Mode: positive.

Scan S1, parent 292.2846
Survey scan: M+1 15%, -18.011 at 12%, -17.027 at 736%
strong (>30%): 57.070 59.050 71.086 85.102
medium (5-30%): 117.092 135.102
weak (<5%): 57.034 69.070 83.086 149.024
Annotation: C16H38NO3+; most likely C16H34O3 as [M+NH4]+. No structure assigned. RT 4.9 min. Energy setting: 35.
Annotated peaks: 57.070 C4H9+ | 59.050 C3H7O+ | 69.070 C5H9+ | 71.086 C5H11+ | 85.102 C6H13+ | 117.092 C6H13O2+ | 135.102 C6H15O3+

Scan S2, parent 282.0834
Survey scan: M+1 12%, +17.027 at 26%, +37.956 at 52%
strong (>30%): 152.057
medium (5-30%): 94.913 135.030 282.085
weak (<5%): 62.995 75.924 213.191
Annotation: Best ion formula, uncertain: C10H12N5O5+. RT 5.0 min. Energy setting: 35.
Structure candidates for C10H11N5O5 [M+H]+, most likely first: Nc1nc2c(ncn2C(C=O)OC(C=O)CO)c(=O)[nH]1 (0.26) | Nc1nc2c(ncn2C2OC(C=O)C(O)C2O)c(=O)[nH]1 (0.06) | Nc1nc2c(ncn2C2OC(CO)C(O)C2=O)c(=O)[nH]1 (0.05) | Nc1nc2c(ncn2C2OC3C(O)C3(O)C2O)c(=O)[nH]1 (0.04) | none of these (0.59)
Annotated peaks: 152.057 C5H6N5O+ | 282.085 precursor

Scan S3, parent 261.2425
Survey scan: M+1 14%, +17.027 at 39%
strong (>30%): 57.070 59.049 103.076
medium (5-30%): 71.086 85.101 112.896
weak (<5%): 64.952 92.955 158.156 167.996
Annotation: C15H33O3+; most likely C15H32O3 as [M+H]+. No structure assigned. Likely class: Organooxygen compounds. RT 5.0 min. Energy setting: 35.
Structure candidates for C15H32O3 [M+H]+, most likely first: 1-[2-(2-methoxyethoxy)ethoxy]decane, CCCCCCCCCCOCCOCCOC (0.45) | none of these (0.55)
Annotated peaks: 57.070 C4H9+ | 59.049 C3H7O+ | 71.086 C5H11+ | 85.101 C6H13+ | 103.076 C5H11O2+

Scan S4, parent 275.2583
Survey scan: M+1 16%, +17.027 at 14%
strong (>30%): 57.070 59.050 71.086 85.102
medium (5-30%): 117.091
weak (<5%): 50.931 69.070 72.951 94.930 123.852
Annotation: C16H35O3+; most likely C16H34O3 as [M+H]+. No structure assigned. RT 5.0 min. Energy setting: 35.
Structure candidates for C16H34O3 [M+H]+, most likely first: 1-(1-decoxypropan-2-yloxy)propan-2-ol, CCCCCCCCCCOCC(C)OCC(C)O (0.11) | CC(C)CCCC(C)CCOCC(C)OCC(C)O (in silico) (0.08) | none of these (0.81)
Annotated peaks: 57.070 C4H9+ | 59.050 C3H7O+ | 71.086 C5H11+ | 85.102 C6H13+ | 117.091 C6H13O2+

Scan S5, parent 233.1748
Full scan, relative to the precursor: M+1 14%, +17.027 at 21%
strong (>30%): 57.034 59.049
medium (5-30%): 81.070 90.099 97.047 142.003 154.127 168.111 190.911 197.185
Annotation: Composition C12H25O4+; not identified further. RT 5.0 min. Energy setting: 35.
Structure candidates, most likely first: C=CCOCC(C)OCC(C)OCC(C)O as [M+H]+ (0.05) | Tetrapropylene glycol, CC(O)COC(C)COC(C)COC(C)CO as [M+H-H2O]+ (0.05) | none of these (0.90)
Annotated peaks: 57.034 C3H5O+ | 59.049 C3H7O+ | 81.070 C6H9+

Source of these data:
Species: Vibrio cholerae
Acquired on: Thermo Fusion Orbitrap
Method: hilic pos
Material: bacterial cells
Strain: N16961 background
Data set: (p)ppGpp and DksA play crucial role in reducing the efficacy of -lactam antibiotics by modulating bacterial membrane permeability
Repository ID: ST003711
